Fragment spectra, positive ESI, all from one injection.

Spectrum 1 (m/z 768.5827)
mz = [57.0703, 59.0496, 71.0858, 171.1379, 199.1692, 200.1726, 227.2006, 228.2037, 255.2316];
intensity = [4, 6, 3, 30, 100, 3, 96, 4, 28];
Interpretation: Likely formula C40H78O12 ([M+NH4]+, ion C40H82NO12+). Elutes at 539 s.
Ranked candidates for C40H78O12 [M+NH4]+: CCCCCCCCCCCC(=O)OCCOCCOCCOCCOCCOCCOCCOCCOCCOC(=O)CCCCCCCCC, p=0.44; CCCCCCCCCCCCCC(=O)OCCOCCOCCOCCOCCOCCOCCOCCOCCOC(=O)CCCCCCC (in silico), p=0.08; none of these, p=0.48
Fragment ions: 255.2316 C16H31O2+; 227.2006 C14H27O2+; 199.1692 C12H23O2+; 171.1379 C10H19O2+; 59.0496 C3H7O+; 57.0703 C4H9+

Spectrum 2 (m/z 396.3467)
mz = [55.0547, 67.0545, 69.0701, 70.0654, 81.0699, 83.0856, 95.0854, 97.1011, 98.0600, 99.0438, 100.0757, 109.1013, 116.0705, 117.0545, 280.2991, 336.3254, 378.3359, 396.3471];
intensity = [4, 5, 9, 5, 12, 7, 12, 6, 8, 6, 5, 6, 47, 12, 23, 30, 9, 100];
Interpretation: Ion formula C24H46NO3+; adduct and structure open. Elutes at 481 s.
Fragment ions: 396.3471 C24H46NO3+ precursor; 378.3359 C24H44NO2+; 336.3254 C22H42NO+; 280.2991 C19H38N+; 117.0545 C5H9O3+; 116.0705 C5H10NO2+; 109.1013 C8H13+; 100.0757 C5H10NO+; 99.0438 C5H7O2+; 98.0600 C5H8NO+; 97.1011 C7H13+; 95.0854 C7H11+; 83.0856 C6H11+; 81.0699 C6H9+; 70.0654 C4H8N+; 69.0701 C5H9+; 67.0545 C5H7+; 55.0547 C4H7+

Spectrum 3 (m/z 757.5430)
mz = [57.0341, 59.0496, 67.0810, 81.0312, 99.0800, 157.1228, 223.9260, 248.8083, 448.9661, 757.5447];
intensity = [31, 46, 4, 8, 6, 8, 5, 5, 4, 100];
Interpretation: Likely formula C40H78O11 ([M+Na]+, ion C40H78NaO11+). Likely class: Glycerolipids. Another ion of the same compound would help confirm this. Elutes at 563 s.
Fragment ions: 757.5447 C40H78NaO11+ precursor; 157.1228 C9H17O2+; 99.0800 C6H11O+; 81.0312 C3H6NaO+; 59.0496 C3H7O+; 57.0341 C3H5O+

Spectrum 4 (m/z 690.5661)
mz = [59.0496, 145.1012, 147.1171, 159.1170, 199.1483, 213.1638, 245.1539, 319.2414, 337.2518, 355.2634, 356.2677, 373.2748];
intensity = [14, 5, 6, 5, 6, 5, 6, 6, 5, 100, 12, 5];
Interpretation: CCCCCCCCC=CCCCCCCCC(=O)OC1CCC2(C)C(C1)CC(O)C1C2CC(O)C2(C)C(C(C)CCC(=O)O)CCC12 or a close isomer (C42H72O6, [M+NH4]+). Likely class: Steroids and steroid derivatives. Elutes at 564 s.
Ranked candidates for C42H72O6 [M+NH4]+: CCCCCCCCC=CCCCCCCCC(=O)OC1CCC2(C)C(C1)CC(O)C1C2CC(O)C2(C)C(C(C)CCC(=O)O)CCC12, p=0.27; none of these, p=0.73
Fragment ions: 373.2748 C24H37O3+; 355.2634 C24H35O2+; 337.2518 C24H33O+; 319.2414 C24H31+; 245.1539 C16H21O2+; 213.1638 C16H21+; 199.1483 C15H19+; 159.1170 C12H15+; 147.1171 C11H15+; 145.1012 C11H13+; 59.0496 C3H7O+

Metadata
Species: Homo sapiens
Acquired on: Q Exactive
Study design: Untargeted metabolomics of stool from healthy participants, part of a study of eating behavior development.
Method: C18 RP-UHPLC, Q Exactive, positive mode
Clinical group: healthy
Material: stool
Extract: ethanol-water (9:1)
Title: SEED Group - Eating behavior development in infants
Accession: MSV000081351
